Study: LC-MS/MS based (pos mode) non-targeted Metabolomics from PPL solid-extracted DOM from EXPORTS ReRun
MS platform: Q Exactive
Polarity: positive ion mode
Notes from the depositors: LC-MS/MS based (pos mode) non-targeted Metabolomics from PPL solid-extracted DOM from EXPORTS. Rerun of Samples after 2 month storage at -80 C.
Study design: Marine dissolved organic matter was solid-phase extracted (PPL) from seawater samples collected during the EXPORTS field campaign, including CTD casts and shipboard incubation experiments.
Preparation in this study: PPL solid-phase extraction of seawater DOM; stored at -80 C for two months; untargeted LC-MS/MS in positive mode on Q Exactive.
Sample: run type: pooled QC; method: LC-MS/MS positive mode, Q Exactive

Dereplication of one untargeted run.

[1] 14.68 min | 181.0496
53.039:23 67.055:25[C5H7+] 68.998:29[C3HO2+] 79.055:361[C6H7+] 81.070:190[C6H9+ (loss of C3O4)] 83.050:41[C5H7O+ (loss of C4H2O3)] 89.039:36[C7H5+ (loss of C2H4O4)] 91.055:999[C7H7+ (loss of C2H2O4)] 93.070:45[C7H9+ (loss of C2O4)] 95.050:179[C6H7O+ (loss of C3H2O3)] 97.065:159 100.954:23 107.049:380[C7H7O+ (loss of C2H2O3)] 109.065:131[C7H9O+ (loss of C2O3)] 111.969:55 117.034:90[C8H5O+ (loss of CH2O2 + H2O)] 119.049:220 125.060:108[C7H9O2+ (loss of C2O2)] 130.964:23 135.044:572[C8H7O2+ (loss of CH2O2)] 137.060:40[C8H9O2+ (loss of CO2)] 139.039:23 145.028:528 153.055:91[C8H9O3+ (loss of CO)] 153.980:75 163.039:250[C9H7O3+ (loss of H2O)] 175.962:31 181.049:374[C9H9O4+ (precursor)]
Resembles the [M+H]+ spectrum of Cantharidin (CC12C(=O)OC(=O)C1(C)C1CCC2O1, m/z 197.0808); the precursor differs by -CH4. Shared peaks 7, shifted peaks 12. That gives C9H8O4 ([M+H]+). Treat the relationship as a lead only.

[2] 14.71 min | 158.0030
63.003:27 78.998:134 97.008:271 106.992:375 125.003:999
No confident match or formula.

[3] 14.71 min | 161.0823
54.035:142[C3H4N+] 55.935:180 68.050:482[C4H6N+ (loss of C4H3N3)] 69.045:68[C3H5N2+ (loss of C5H4N2)] 72.938:72 79.030:387[C4H3N2+ (loss of C4H6N2)] 91.055:93 93.045:787[C5H5N2+ (loss of C3H4N2)] 95.061:209[C5H7N2+ (loss of C3H2N2)] 96.045:186 105.070:180 107.061:75[C6H7N2+ (loss of C2H2N2)] 116.975:111 119.061:89[C7H7N2+ (loss of CH2N2)] 119.086:120 120.056:865[C6H6N3+ (loss of C2H3N)] 121.064:225[C6H7N3+•] 128.951:72 132.968:226 133.065:721 133.101:138 134.072:271[C7H8N3+ (loss of HCN)] 134.985:98 137.987:77 137.998:94 146.962:101 150.979:91 161.082:999[C8H9N4+ (precursor)]
Ion formula C8H9N4+; adduct and structure open.

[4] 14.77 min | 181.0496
67.055:27[C5H7+] 68.998:30[C3HO2+] 79.055:366[C6H7+] 81.070:185[C6H9+ (loss of C3O4)] 83.050:45[C5H7O+ (loss of C4H2O3)] 89.039:40[C7H5+ (loss of C2H4O4)] 91.055:999[C7H7+ (loss of C2H2O4)] 93.070:39[C7H9+ (loss of C2O4)] 95.050:189[C6H7O+ (loss of C3H2O3)] 97.065:136 100.954:23 107.049:372[C7H7O+ (loss of C2H2O3)] 109.065:131[C7H9O+ (loss of C2O3)] 111.969:55 117.034:74[C8H5O+ (loss of CH2O2 + H2O)] 119.049:215 125.060:118[C7H9O2+ (loss of C2O2)] 135.044:551[C8H7O2+ (loss of CH2O2)] 137.060:51[C8H9O2+ (loss of CO2)] 139.039:20 145.028:538 153.055:90[C8H9O3+ (loss of CO)] 153.980:52 157.974:23 163.039:279[C9H7O3+ (loss of H2O)] 175.962:28 181.050:400[C9H9O4+ (precursor)]
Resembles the [M+H]+ spectrum of Cantharidin (CC12C(=O)OC(=O)C1(C)C1CCC2O1, m/z 197.0808); the precursor differs by -CH4. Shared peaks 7, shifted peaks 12. Likely C9H8O4, observed as [M+H]+. The link is tentative.

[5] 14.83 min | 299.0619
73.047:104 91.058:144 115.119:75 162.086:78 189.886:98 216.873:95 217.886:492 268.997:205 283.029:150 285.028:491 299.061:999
Not annotated.

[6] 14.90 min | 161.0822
52.019:30 54.035:128[C3H4N+] 66.034:79[C4H4N+ (loss of C4H5N3)] 67.030:89[C3H3N2+ (loss of C5H6N2)] 68.050:600[C4H6N+ (loss of C4H3N3)] 69.045:96[C3H5N2+ (loss of C5H4N2)] 78.034:45[C5H4N+ (loss of C3H5N3)] 79.030:505[C4H3N2+ (loss of C4H6N2)] 80.050:31 92.050:95[C6H6N+ (loss of C2H3N3)] 93.045:801[C5H5N2+ (loss of C3H4N2)] 94.040:40[C4H4N3+ (loss of C4H5N)] 94.053:37 95.061:183[C5H7N2+ (loss of C3H2N2)] 96.045:231 105.045:32 107.061:55[C6H7N2+ (loss of C2H2N2)] 108.056:66[C5H6N3+ (loss of C3H3N)] 111.056:78 119.061:176[C7H7N2+ (loss of CH2N2)] 120.056:999[C6H6N3+ (loss of C2H3N)] 121.064:229[C6H7N3+•] 132.056:31 133.065:37 134.071:179[C7H8N3+ (loss of HCN)] 136.051:50 144.056:26 161.082:959[C8H9N4+ (precursor)]
Ion formula C8H9N4+; adduct and structure open.

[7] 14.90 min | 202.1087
68.050:30 93.045:50[C5H5N2+] 95.061:22 119.061:24 120.056:113[C6H6N3+ (loss of C4H6N2)] 121.064:30 134.071:25 161.082:999[C8H9N4+ (loss of C2H3N)] 179.093:121 202.109:85[C10H12N5+ (precursor)]
Ion formula C10H12N5+; adduct and structure open.

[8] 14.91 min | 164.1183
55.055:24[C4H7+] 82.066:163[C5H8N+ (loss of C4H6N2)] 123.092:475[C7H11N2+ (loss of C2H3N)] 164.118:999[C9H14N3+ (precursor)]
Ion formula C9H14N3+; adduct and structure open.

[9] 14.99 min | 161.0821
54.035:147[C3H4N+] 66.035:76[C4H4N+ (loss of C4H5N3)] 67.030:102[C3H3N2+ (loss of C5H6N2)] 68.050:509[C4H6N+ (loss of C4H3N3)] 69.045:101[C3H5N2+ (loss of C5H4N2)] 78.034:45[C5H4N+ (loss of C3H5N3)] 79.030:295[C4H3N2+ (loss of C4H6N2)] 80.050:38[C5H6N+ (loss of C3H3N3)] 81.045:28 92.050:110[C6H6N+ (loss of C2H3N3)] 93.045:770[C5H5N2+ (loss of C3H4N2)] 94.041:43[C4H4N3+ (loss of C4H5N)] 94.053:38 95.061:202[C5H7N2+ (loss of C3H2N2)] 96.045:261 105.045:37[C6H5N2+ (loss of C2H4N2)] 107.061:65[C6H7N2+ (loss of C2H2N2)] 108.056:74[C5H6N3+ (loss of C3H3N)] 110.060:27 111.056:87 119.061:198[C7H7N2+ (loss of CH2N2)] 120.056:919[C6H6N3+ (loss of C2H3N)] 121.064:252[C6H7N3+•] 133.064:30 134.071:200[C7H8N3+ (loss of HCN)] 136.051:55 144.056:29 161.082:999[C8H9N4+ (precursor)]
Ion formula C8H9N4+; adduct and structure open.

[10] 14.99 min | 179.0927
68.050:75[C4H6N+] 95.061:344[C5H7N2+ (loss of C3H4N2O)] 110.072:37 120.056:57[C6H6N3+ (loss of C2H5NO)] 137.082:999[C6H9N4+ (loss of C2H2O)] 161.082:41[C8H9N4+ (loss of H2O)] 179.093:105[C8H11N4O+ (precursor)]
Ion formula C8H11N4O+; adduct and structure open.

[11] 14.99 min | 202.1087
68.050:22 93.045:40 119.061:22 120.056:81[C6H6N3+ (loss of C4H6N2)] 121.064:22 161.082:999[C8H9N4+ (loss of C2H3N)] 179.093:239 202.109:104[C10H12N5+ (precursor)]
Ion formula C10H12N5+; adduct and structure open.

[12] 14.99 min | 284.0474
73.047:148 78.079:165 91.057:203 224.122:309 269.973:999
Unknown.

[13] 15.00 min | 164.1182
55.055:23[C4H7+] 82.066:171[C5H8N+ (loss of C4H6N2)] 88.022:13 123.092:498[C7H11N2+ (loss of C2H3N)] 164.118:999[C9H14N3+ (precursor)]
Ion formula C9H14N3+; adduct and structure open.

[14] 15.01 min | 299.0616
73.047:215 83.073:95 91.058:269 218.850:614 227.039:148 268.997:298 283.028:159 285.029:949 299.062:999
Unknown.

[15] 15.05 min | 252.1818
57.071:37 108.024:32 113.082:58[C4H9N4+] 117.073:39 134.091:35 137.082:643[C6H9N4+] 155.093:82[C6H11N4O+ (loss of C6H11N)] 161.082:51 165.863:34 179.093:999[C8H11N4O+ (loss of C4H11N)] 185.142:35 196.119:113 212.754:33 221.780:61 221.803:73 245.719:39 252.182:73[C12H22N5O+ (precursor)]
Ion C12H22N5O+, likely [M+H]+ of C12H21N5O; structure open.

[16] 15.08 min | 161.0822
54.035:135[C3H4N+] 57.045:29 66.035:69[C4H4N+ (loss of C4H5N3)] 67.030:99[C3H3N2+ (loss of C5H6N2)] 68.050:474[C4H6N+ (loss of C4H3N3)] 69.045:101[C3H5N2+ (loss of C5H4N2)] 78.034:40[C5H4N+ (loss of C3H5N3)] 79.030:224[C4H3N2+ (loss of C4H6N2)] 80.050:34 81.045:27 92.050:97[C6H6N+ (loss of C2H3N3)] 93.045:751[C5H5N2+ (loss of C3H4N2)] 94.040:48[C4H4N3+ (loss of C4H5N)] 94.053:38 95.061:212[C5H7N2+ (loss of C3H2N2)] 96.045:265 105.045:40[C6H5N2+ (loss of C2H4N2)] 107.061:60[C6H7N2+ (loss of C2H2N2)] 108.056:69[C5H6N3+ (loss of C3H3N)] 111.056:97 119.061:186[C7H7N2+ (loss of CH2N2)] 120.056:849[C6H6N3+ (loss of C2H3N)] 121.064:260[C6H7N3+•] 133.065:48 134.071:215[C7H8N3+ (loss of HCN)] 136.051:57 144.056:27 161.082:999[C8H9N4+ (precursor)]
Ion formula C8H9N4+; adduct and structure open.

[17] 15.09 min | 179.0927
68.050:85[C4H6N+] 69.045:20 95.061:343[C5H7N2+ (loss of C3H4N2O)] 110.072:32 120.056:56[C6H6N3+ (loss of C2H5NO)] 137.082:999[C6H9N4+ (loss of C2H2O)] 161.082:45[C8H9N4+ (loss of H2O)] 179.093:117[C8H11N4O+ (precursor)]
Ion formula C8H11N4O+; adduct and structure open.

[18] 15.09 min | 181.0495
67.055:30[C5H7+] 68.998:34[C3HO2+] 79.055:356[C6H7+] 81.070:197[C6H9+ (loss of C3O4)] 83.050:47[C5H7O+ (loss of C4H2O3)] 84.056:26 89.039:39[C7H5+ (loss of C2H4O4)] 91.055:999[C7H7+ (loss of C2H2O4)] 93.070:39[C7H9+ (loss of C2O4)] 95.050:174[C6H7O+ (loss of C3H2O3)] 97.065:157 107.049:369[C7H7O+ (loss of C2H2O3)] 109.065:122[C7H9O+ (loss of C2O3)] 117.034:78[C8H5O+ (loss of CH2O2 + H2O)] 119.049:183 125.060:101[C7H9O2+ (loss of C2O2)] 125.082:31 135.044:545[C8H7O2+ (loss of CH2O2)] 137.060:45[C8H9O2+ (loss of CO2)] 139.039:22 145.028:467 153.055:95[C8H9O3+ (loss of CO)] 163.039:266[C9H7O3+ (loss of H2O)] 181.049:347[C9H9O4+ (precursor)]
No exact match. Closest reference: Cantharidin, CC12C(=O)OC(=O)C1(C)C1CCC2O1 ([M+H]+ 197.0808), shifted by -16.0313 (-CH4). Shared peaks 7, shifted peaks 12. Formula C9H8O4, [M+H]+. The scaffold is a hypothesis.

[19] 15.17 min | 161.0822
52.019:29 54.035:157[C3H4N+] 66.034:68[C4H4N+ (loss of C4H5N3)] 67.030:103[C3H3N2+ (loss of C5H6N2)] 68.050:467[C4H6N+ (loss of C4H3N3)] 69.045:100[C3H5N2+ (loss of C5H4N2)] 78.034:39[C5H4N+ (loss of C3H5N3)] 79.030:208[C4H3N2+ (loss of C4H6N2)] 80.050:41[C5H6N+ (loss of C3H3N3)] 92.050:99[C6H6N+ (loss of C2H3N3)] 93.045:758[C5H5N2+ (loss of C3H4N2)] 94.040:40[C4H4N3+ (loss of C4H5N)] 94.053:40 95.061:207[C5H7N2+ (loss of C3H2N2)] 96.045:262 105.045:33 107.061:62[C6H7N2+ (loss of C2H2N2)] 108.056:75[C5H6N3+ (loss of C3H3N)] 110.060:30 111.056:88 119.061:197[C7H7N2+ (loss of CH2N2)] 120.056:883[C6H6N3+ (loss of C2H3N)] 121.064:260[C6H7N3+•] 133.065:59 134.071:206[C7H8N3+ (loss of HCN)] 136.051:55 144.056:27 161.082:999[C8H9N4+ (precursor)]
Ion formula C8H9N4+; adduct and structure open.

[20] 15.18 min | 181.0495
67.055:29[C5H7+] 68.998:32[C3HO2+] 79.055:365[C6H7+] 81.071:186[C6H9+ (loss of C3O4)] 83.050:52[C5H7O+ (loss of C4H2O3)] 84.056:26 89.039:44[C7H5+ (loss of C2H4O4)] 91.055:999[C7H7+ (loss of C2H2O4)] 93.070:36[C7H9+ (loss of C2O4)] 95.050:198[C6H7O+ (loss of C3H2O3)] 97.065:151 107.049:377[C7H7O+ (loss of C2H2O3)] 109.065:130[C7H9O+ (loss of C2O3)] 117.034:86[C8H5O+ (loss of CH2O2 + H2O)] 119.049:192 122.084:20 125.060:92[C7H9O2+ (loss of C2O2)] 125.082:36 135.044:589[C8H7O2+ (loss of CH2O2)] 137.060:33[C8H9O2+ (loss of CO2)] 145.029:481 153.055:78[C8H9O3+ (loss of CO)] 163.039:297[C9H7O3+ (loss of H2O)] 181.050:401[C9H9O4+ (precursor)]
Level 3: related to the [M+H]+ ion of Cantharidin, CC12C(=O)OC(=O)C1(C)C1CCC2O1, with -CH4 (-16.0313 Da). (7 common, 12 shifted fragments) Likely C9H8O4, observed as [M+H]+. The link is tentative.

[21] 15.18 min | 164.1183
55.055:26[C4H7+] 58.897:10 82.066:144[C5H8N+ (loss of C4H6N2)] 85.900:10 88.022:26 108.045:11 116.053:17 123.092:471[C7H11N2+ (loss of C2H3N)] 164.118:999[C9H14N3+ (precursor)]
Ion formula C9H14N3+; adduct and structure open.

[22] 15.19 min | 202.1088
120.055:49[C6H6N3+ (loss of C4H6N2)] 131.964:39 151.816:38 161.082:999[C8H9N4+ (loss of C2H3N)] 179.093:453 202.109:114[C10H12N5+ (precursor)]
Ion formula C10H12N5+; adduct and structure open.
